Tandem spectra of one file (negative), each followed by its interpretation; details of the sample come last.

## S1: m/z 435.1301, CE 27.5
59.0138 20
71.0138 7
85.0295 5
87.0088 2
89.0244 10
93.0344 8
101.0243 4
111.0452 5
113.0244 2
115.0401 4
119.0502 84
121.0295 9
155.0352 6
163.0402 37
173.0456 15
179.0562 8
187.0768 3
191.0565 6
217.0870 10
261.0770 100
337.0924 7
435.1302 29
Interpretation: C21H23O10-; most likely C21H24O10 as [M-H]-. No structure assigned. Class: Organooxygen compounds. (p = 0.98).
Peak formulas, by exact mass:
- m/z 59.0138 C2H3O2-
- m/z 71.0138 C3H3O2-
- m/z 85.0295 C4H5O2-
- m/z 89.0244 C3H5O3-
- m/z 93.0344 C6H5O-
- m/z 111.0452 C6H7O2-
- m/z 115.0401 C5H7O3-
- m/z 119.0502 C8H7O-
- m/z 121.0295 C7H5O2-
- m/z 155.0352 C7H7O4-
- m/z 163.0402 C9H7O3-
- m/z 173.0456 C7H9O5-
- m/z 179.0562 C6H11O6-
- m/z 191.0565 C7H11O6-
- m/z 217.0870 C13H13O3-
- m/z 261.0770 C14H13O5- (C7H10O5 lost)
- m/z 337.0924 C16H17O8- (C5H6O2 lost)
- m/z 435.1302 C21H23O10- precursor

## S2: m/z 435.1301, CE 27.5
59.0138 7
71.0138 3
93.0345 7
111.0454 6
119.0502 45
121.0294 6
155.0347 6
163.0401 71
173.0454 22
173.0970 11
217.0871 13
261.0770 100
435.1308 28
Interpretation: Ion formula C21H23O10-; adduct and structure open. (p = 1.00).
Peak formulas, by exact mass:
- m/z 59.0138 C2H3O2-
- m/z 93.0345 C6H5O-
- m/z 111.0454 C6H7O2-
- m/z 119.0502 C8H7O-
- m/z 121.0294 C7H5O2-
- m/z 155.0347 C7H7O4-
- m/z 163.0401 C9H7O3-
- m/z 173.0454 C7H9O5-
- m/z 173.0970 C12H13O-
- m/z 217.0871 C13H13O3-
- m/z 261.0770 C14H13O5- (C7H10O5 lost)
- m/z 435.1308 C21H23O10- precursor

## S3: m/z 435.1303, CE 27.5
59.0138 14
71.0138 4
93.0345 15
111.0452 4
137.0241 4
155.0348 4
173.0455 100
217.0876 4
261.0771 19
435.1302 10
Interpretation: C21H23O10-; most likely C21H24O10 as [M-H]-. No structure assigned. Class: Organooxygen compounds. (p = 0.95).
Peak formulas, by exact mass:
- m/z 59.0138 C2H3O2-
- m/z 71.0138 C3H3O2-
- m/z 93.0345 C6H5O-
- m/z 111.0452 C6H7O2-
- m/z 137.0241 C7H5O3-
- m/z 173.0455 C7H9O5-
- m/z 261.0771 C14H13O5- (C7H10O5 lost)
- m/z 435.1302 C21H23O10- precursor

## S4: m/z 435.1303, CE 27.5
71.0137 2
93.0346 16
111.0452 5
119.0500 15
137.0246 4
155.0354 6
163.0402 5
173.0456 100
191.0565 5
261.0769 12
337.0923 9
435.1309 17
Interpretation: C21H23O10-; most likely C21H24O10 as [M-H]-. No structure assigned. Class: Organooxygen compounds. (p = 0.95).
Peak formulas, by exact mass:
- m/z 93.0346 C6H5O-
- m/z 111.0452 C6H7O2-
- m/z 119.0500 C8H7O-
- m/z 137.0246 C7H5O3-
- m/z 155.0354 C7H7O4-
- m/z 163.0402 C9H7O3-
- m/z 173.0456 C7H9O5-
- m/z 191.0565 C7H11O6-
- m/z 261.0769 C14H13O5- (C7H10O5 lost)
- m/z 337.0923 C16H17O8- (C5H6O2 lost)
- m/z 435.1309 C21H23O10- precursor

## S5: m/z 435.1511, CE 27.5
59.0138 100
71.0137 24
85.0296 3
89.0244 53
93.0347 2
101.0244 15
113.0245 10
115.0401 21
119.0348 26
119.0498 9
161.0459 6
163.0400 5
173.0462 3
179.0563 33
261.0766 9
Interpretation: Ion formula C18H27O12-; adduct and structure open. (p = 1.00).
Peak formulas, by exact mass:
- m/z 59.0138 C2H3O2-
- m/z 71.0137 C3H3O2-
- m/z 89.0244 C3H5O3-
- m/z 101.0244 C4H5O3-
- m/z 113.0245 C5H5O3-
- m/z 115.0401 C5H7O3-
- m/z 119.0348 C4H7O4-
- m/z 119.0498 C8H7O-
- m/z 161.0459 C6H9O5-
- m/z 163.0400 C9H7O3-
- m/z 179.0563 C6H11O6-

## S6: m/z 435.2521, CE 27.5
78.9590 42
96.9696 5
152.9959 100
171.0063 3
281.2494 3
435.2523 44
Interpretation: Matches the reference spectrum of LPA 18:1: C21H41O7P, ion [M-H]-. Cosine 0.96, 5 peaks.
Peak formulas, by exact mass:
- m/z 78.9590 O3P-
- m/z 96.9696 H2O4P-
- m/z 152.9959 C3H6O5P-
- m/z 171.0063 C3H8O6P-
- m/z 281.2494 C18H33O2- (C3H7O5P lost)
- m/z 435.2523 C21H40O7P- precursor

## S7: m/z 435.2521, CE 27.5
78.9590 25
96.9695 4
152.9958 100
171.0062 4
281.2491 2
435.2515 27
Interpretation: C21H41O7P, seen as [M-H]-: LPA 18:1. Class: lysophosphatidic acid. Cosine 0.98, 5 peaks.
Peak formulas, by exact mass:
- m/z 78.9590 O3P-
- m/z 96.9695 H2O4P-
- m/z 152.9958 C3H6O5P-
- m/z 171.0062 C3H8O6P-
- m/z 281.2491 C18H33O2- (C3H7O5P lost)
- m/z 435.2515 C21H40O7P- precursor

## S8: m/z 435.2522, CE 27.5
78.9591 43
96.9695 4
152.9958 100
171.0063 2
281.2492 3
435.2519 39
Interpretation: C21H41O7P, seen as [M-H]-: LPA 18:1. Double-bond position and branching are not determined. (lysophosphatidic acid). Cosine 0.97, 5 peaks.
Peak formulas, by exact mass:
- m/z 78.9591 O3P-
- m/z 96.9695 H2O4P-
- m/z 152.9958 C3H6O5P-
- m/z 171.0063 C3H8O6P-
- m/z 281.2492 C18H33O2- (C3H7O5P lost)
- m/z 435.2519 C21H40O7P- precursor

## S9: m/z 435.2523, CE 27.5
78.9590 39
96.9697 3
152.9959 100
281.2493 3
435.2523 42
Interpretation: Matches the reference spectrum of LPA 18:1: C21H41O7P, ion [M-H]-. (lysophosphatidic acid). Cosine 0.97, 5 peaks.
Peak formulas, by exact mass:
- m/z 78.9590 O3P-
- m/z 96.9697 H2O4P-
- m/z 152.9959 C3H6O5P-
- m/z 281.2493 C18H33O2- (C3H7O5P lost)
- m/z 435.2523 C21H40O7P- precursor

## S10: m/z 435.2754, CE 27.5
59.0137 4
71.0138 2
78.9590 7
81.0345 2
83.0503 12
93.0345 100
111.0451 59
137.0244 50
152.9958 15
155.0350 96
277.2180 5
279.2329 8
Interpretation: C25H39O6-; most likely C25H40O6 as [M-H]-. No structure assigned. (p = 0.97).
Peak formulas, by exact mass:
- m/z 83.0503 C5H7O-
- m/z 93.0345 C6H5O-
- m/z 111.0451 C6H7O2-
- m/z 137.0244 C7H5O3-
- m/z 155.0350 C7H7O4-
- m/z 277.2180 C18H29O2- (C7H10O4 lost)
- m/z 279.2329 C18H31O2- (C7H8O4 lost)

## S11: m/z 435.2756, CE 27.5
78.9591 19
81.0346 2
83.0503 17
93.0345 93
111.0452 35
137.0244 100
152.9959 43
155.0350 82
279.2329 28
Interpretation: Ion formula C25H39O6-; adduct and structure open. (p = 0.99).
Peak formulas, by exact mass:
- m/z 83.0503 C5H7O-
- m/z 93.0345 C6H5O-
- m/z 111.0452 C6H7O2-
- m/z 137.0244 C7H5O3-
- m/z 155.0350 C7H7O4-
- m/z 279.2329 C18H31O2- (C7H8O4 lost)

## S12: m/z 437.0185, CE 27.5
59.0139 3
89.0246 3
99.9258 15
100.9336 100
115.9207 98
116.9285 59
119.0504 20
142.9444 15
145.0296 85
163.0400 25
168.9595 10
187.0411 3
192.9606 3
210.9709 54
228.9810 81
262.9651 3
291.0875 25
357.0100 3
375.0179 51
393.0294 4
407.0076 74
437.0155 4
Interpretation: Unknown.

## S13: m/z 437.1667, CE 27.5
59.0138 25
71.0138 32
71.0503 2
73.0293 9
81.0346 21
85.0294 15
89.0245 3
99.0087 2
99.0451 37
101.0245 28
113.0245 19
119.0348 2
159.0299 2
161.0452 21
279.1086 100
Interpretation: Ion formula probably C18H29O12-. (p = 0.81).
Peak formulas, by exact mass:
- m/z 59.0138 C2H3O2-
- m/z 71.0138 C3H3O2-
- m/z 73.0293 C3H5O2-
- m/z 81.0346 C5H5O-
- m/z 85.0294 C4H5O2-
- m/z 99.0451 C5H7O2-
- m/z 101.0245 C4H5O3-
- m/z 113.0245 C5H5O3-
- m/z 161.0452 C6H9O5-
- m/z 279.1086 C11H19O8- (C7H10O4 lost)

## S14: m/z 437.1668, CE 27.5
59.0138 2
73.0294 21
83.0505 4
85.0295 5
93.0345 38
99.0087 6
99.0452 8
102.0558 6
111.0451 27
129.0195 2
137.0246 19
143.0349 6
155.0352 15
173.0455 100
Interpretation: Ion formula probably C18H29O12-. (p = 0.81).
Peak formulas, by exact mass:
- m/z 73.0294 C3H5O2-
- m/z 83.0505 C5H7O-
- m/z 85.0295 C4H5O2-
- m/z 93.0345 C6H5O-
- m/z 99.0087 C4H3O3-
- m/z 99.0452 C5H7O2-
- m/z 111.0451 C6H7O2-
- m/z 137.0246 C7H5O3-
- m/z 143.0349 C6H7O4-
- m/z 155.0352 C7H7O4-
- m/z 173.0455 C7H9O5-

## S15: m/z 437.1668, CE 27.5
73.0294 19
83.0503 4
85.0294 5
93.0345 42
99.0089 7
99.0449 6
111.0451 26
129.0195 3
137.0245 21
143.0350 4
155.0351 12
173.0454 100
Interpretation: Ion formula probably C18H29O12-. (p = 0.81).
Peak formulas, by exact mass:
- m/z 73.0294 C3H5O2-
- m/z 85.0294 C4H5O2-
- m/z 93.0345 C6H5O-
- m/z 99.0089 C4H3O3-
- m/z 99.0449 C5H7O2-
- m/z 111.0451 C6H7O2-
- m/z 137.0245 C7H5O3-
- m/z 155.0351 C7H7O4-
- m/z 173.0454 C7H9O5-

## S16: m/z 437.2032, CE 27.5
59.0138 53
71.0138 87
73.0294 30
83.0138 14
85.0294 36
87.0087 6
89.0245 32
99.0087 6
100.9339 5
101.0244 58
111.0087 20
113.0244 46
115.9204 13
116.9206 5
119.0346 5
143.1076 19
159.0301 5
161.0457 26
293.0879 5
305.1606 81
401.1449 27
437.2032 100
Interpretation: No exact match. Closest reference: 1-Octen-3-yl primeveroside, C=CC(CCCCC)OC1OC(COC2OCC(O)C(O)C2O)C(O)C(O)C1O ([M-H]- 421.2079), shifted by +15.9949 (+O). Likely C19H34O11, observed as [M-H]-. Reads as an extra oxygen (hydroxylated or oxidized form). The scaffold is a hypothesis. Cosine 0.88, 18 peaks.
Peak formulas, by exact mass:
- m/z 59.0138 C2H3O2-
- m/z 71.0138 C3H3O2-
- m/z 73.0294 C3H5O2-
- m/z 83.0138 C4H3O2-
- m/z 85.0294 C4H5O2-
- m/z 87.0087 C3H3O3-
- m/z 89.0245 C3H5O3-
- m/z 99.0087 C4H3O3-
- m/z 101.0244 C4H5O3-
- m/z 111.0087 C5H3O3-
- m/z 113.0244 C5H5O3-
- m/z 119.0346 C4H7O4-
- m/z 143.1076 C8H15O2-
- m/z 159.0301 C6H7O5-
- m/z 161.0457 C6H9O5-
- m/z 293.0879 C11H17O9- (C8H16O2 lost)
- m/z 305.1606 C14H25O7- (C5H8O4 lost)
- m/z 437.2032 C19H33O11- precursor

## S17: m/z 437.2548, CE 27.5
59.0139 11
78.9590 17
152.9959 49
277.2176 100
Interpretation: Not annotated.

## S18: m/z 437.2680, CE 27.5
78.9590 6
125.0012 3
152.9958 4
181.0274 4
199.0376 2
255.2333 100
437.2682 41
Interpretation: Ion formula C21H42O7P-; adduct and structure open. Class: Glycerophospholipids. (p = 1.00).
Peak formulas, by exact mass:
- m/z 78.9590 O3P-
- m/z 255.2333 C16H31O2- (C5H11O5P lost)
- m/z 437.2682 C21H42O7P- precursor

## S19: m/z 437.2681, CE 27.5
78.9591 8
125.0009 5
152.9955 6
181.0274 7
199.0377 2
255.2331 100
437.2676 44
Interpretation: Ion formula C21H42O7P-; adduct and structure open. Class: Glycerophospholipids. (p = 1.00).
Peak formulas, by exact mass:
- m/z 78.9591 O3P-
- m/z 125.0009 C2H6O4P-
- m/z 152.9955 C3H6O5P-
- m/z 181.0274 C5H10O5P-
- m/z 255.2331 C16H31O2- (C5H11O5P lost)
- m/z 437.2676 C21H42O7P- precursor

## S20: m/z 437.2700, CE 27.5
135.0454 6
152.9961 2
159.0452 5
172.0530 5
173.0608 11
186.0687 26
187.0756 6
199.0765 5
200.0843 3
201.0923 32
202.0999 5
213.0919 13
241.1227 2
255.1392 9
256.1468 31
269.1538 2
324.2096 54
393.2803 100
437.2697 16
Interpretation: Ion formula C28H37O4-; adduct and structure open. Class: Prenol lipids. (p = 0.99).
Peak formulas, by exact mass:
- m/z 135.0454 C8H7O2-
- m/z 159.0452 C10H7O2-
- m/z 173.0608 C11H9O2-
- m/z 186.0687 C12H10O2-•
- m/z 199.0765 C13H11O2-
- m/z 201.0923 C13H13O2-
- m/z 213.0919 C14H13O2-
- m/z 255.1392 C17H19O2- (C11H18O2 lost)
- m/z 256.1468 C17H20O2-•
- m/z 324.2096 C22H28O2-•
- m/z 393.2803 C27H37O2- (CO2 lost)
- m/z 437.2697 C28H37O4- precursor

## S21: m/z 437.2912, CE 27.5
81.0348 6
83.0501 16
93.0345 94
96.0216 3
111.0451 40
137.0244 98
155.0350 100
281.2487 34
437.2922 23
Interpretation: Ion formula C25H41O6-; adduct and structure open. (p = 1.00).
Peak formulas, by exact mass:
- m/z 81.0348 C5H5O-
- m/z 83.0501 C5H7O-
- m/z 93.0345 C6H5O-
- m/z 111.0451 C6H7O2-
- m/z 137.0244 C7H5O3-
- m/z 155.0350 C7H7O4-
- m/z 281.2487 C18H33O2- (C7H8O4 lost)
- m/z 437.2922 C25H41O6- precursor

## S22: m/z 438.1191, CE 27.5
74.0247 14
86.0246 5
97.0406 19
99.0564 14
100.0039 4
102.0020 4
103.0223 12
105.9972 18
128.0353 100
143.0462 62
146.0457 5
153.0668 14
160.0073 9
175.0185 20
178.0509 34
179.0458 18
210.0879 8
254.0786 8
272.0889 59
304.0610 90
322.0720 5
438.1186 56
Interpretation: Ion formula C15H24N3O10S-; adduct and structure open. (p = 0.99).
Peak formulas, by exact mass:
- m/z 74.0247 C2H4NO2-
- m/z 86.0246 C3H4NO2-
- m/z 97.0406 C4H5N2O-
- m/z 99.0564 C4H7N2O-
- m/z 102.0020 C3H4NOS-
- m/z 103.0223 C4H7OS-
- m/z 105.9972 C2H4NO2S-
- m/z 128.0353 C5H6NO3-
- m/z 143.0462 C5H7N2O3-
- m/z 146.0457 C5H8NO4-
- m/z 153.0668 C7H9N2O2-
- m/z 160.0073 C5H6NO3S-
- m/z 178.0509 C9H8NO3-
- m/z 179.0458 C8H7N2O3-
- m/z 210.0879 C9H12N3O3-
- m/z 254.0786 C10H12N3O5- (C5H12O5S lost)
- m/z 272.0889 C10H14N3O6- (C5H10O4S lost)
- m/z 304.0610 C10H14N3O6S- (C5H10O4 lost)
- m/z 322.0720 C10H16N3O7S- (C5H8O3 lost)
- m/z 438.1186 C15H24N3O10S- precursor

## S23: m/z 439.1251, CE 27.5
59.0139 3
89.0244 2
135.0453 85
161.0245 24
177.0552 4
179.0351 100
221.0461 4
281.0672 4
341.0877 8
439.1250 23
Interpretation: C20H23O11-; most likely C20H24O11 as [M-H]-. No structure assigned. (p = 0.98).
Ranked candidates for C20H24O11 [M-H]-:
- C=C(CCO)C(=O)OCC1OC(OC(=O)C=Cc2ccc(O)c(O)c2)C(O)C(O)C1O 0.12
- other 0.88
Peak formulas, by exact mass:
- m/z 135.0453 C8H7O2-
- m/z 161.0245 C9H5O3-
- m/z 177.0552 C10H9O3-
- m/z 179.0351 C9H7O4-
- m/z 341.0877 C15H17O9- (C5H6O2 lost)
- m/z 439.1250 C20H23O11- precursor

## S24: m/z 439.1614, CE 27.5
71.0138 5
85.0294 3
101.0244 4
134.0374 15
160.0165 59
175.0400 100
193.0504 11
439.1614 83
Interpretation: C21H27O10-; most likely C21H28O10 as [M-H]-. No structure assigned. Class: Fatty Acyls. (p = 0.98).
Peak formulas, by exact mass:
- m/z 71.0138 C3H3O2-
- m/z 101.0244 C4H5O3-
- m/z 134.0374 C8H6O2-•
- m/z 175.0400 C10H7O3-
- m/z 193.0504 C10H9O4-
- m/z 439.1614 C21H27O10- precursor

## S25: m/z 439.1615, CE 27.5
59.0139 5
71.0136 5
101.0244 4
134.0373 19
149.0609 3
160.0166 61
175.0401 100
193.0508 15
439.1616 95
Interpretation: C21H27O10-; most likely C21H28O10 as [M-H]-. No structure assigned. Class: Fatty Acyls. (p = 0.98).
Peak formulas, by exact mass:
- m/z 59.0139 C2H3O2-
- m/z 71.0136 C3H3O2-
- m/z 134.0373 C8H6O2-•
- m/z 175.0401 C10H7O3-
- m/z 193.0508 C10H9O4-
- m/z 439.1616 C21H27O10- precursor

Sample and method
Source given for the study: Coptis chinensis
Mass spectrometer: Q Exactive
Data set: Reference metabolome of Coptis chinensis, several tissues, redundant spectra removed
